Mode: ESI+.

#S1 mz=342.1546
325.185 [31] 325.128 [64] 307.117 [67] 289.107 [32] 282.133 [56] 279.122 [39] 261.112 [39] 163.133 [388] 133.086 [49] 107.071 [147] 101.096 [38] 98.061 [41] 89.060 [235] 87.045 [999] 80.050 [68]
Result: C16H24NO7+; most likely C16H20O7 as [M+NH4]+. No structure assigned. RT 238 s.
Assigned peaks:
- m/z 87.045 C4H7O2+
- m/z 89.060 C4H9O2+
- m/z 107.071 C4H11O3+
- m/z 133.086 C6H13O3+
- m/z 163.133 C8H19O3+
- m/z 282.133 C14H20NO5+ (C2H4O2 lost)

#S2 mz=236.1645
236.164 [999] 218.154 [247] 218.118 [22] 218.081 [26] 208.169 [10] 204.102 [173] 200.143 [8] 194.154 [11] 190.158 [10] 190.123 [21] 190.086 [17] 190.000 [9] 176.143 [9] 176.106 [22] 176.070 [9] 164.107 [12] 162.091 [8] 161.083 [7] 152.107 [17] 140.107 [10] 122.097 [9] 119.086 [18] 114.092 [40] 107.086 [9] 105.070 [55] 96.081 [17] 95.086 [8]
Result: Composition C14H22NO2+; not identified further. RT 235 s.
Assigned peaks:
- m/z 96.081 C6H10N+
- m/z 105.070 C8H9+
- m/z 114.092 C6H12NO+
- m/z 119.086 C9H11+
- m/z 152.107 C9H14NO+ (C5H8O lost)
- m/z 164.107 C10H14NO+ (C4H8O lost)
- m/z 176.106 C11H14NO+ (C3H8O lost)
- m/z 190.123 C12H16NO+ (C2H6O lost)
- m/z 194.154 C12H20NO+ (C2H2O lost)
- m/z 208.169 C13H22NO+ (CO lost)
- m/z 218.154 C14H20NO+ (H2O lost)
- m/z 236.164 C14H22NO2+ (precursor)

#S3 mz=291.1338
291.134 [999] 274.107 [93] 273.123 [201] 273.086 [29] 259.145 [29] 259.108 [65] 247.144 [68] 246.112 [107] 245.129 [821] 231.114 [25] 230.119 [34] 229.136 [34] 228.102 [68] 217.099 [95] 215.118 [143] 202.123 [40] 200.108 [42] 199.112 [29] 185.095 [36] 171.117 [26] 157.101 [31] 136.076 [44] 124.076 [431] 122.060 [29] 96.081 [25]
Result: Composition C15H19N2O4+; not identified further. RT 239 s.
Assigned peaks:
- m/z 124.076 C7H10NO+
- m/z 136.076 C8H10NO+
- m/z 200.108 C13H14NO+ (C2H5NO3 lost)
- m/z 202.123 C13H16NO+ (C2H3NO3 lost)
- m/z 215.118 C13H15N2O+ (C2H4O3 lost)
- m/z 228.102 C14H14NO2+ (CH5NO2 lost)
- m/z 230.119 C14H16NO2+ (CH3NO2 lost)
- m/z 245.129 C14H17N2O2+ (CH2O2 lost)
- m/z 247.144 C14H19N2O2+ (CO2 lost)
- m/z 259.108 C14H15N2O3+ (CH4O lost)
- m/z 273.123 C15H17N2O3+ (H2O lost)
- m/z 274.107 C15H16NO4+ (NH3 lost)
- m/z 291.134 C15H19N2O4+ (precursor)

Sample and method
Source given for the study: environmental samples
Instrument: Q Exactive
Study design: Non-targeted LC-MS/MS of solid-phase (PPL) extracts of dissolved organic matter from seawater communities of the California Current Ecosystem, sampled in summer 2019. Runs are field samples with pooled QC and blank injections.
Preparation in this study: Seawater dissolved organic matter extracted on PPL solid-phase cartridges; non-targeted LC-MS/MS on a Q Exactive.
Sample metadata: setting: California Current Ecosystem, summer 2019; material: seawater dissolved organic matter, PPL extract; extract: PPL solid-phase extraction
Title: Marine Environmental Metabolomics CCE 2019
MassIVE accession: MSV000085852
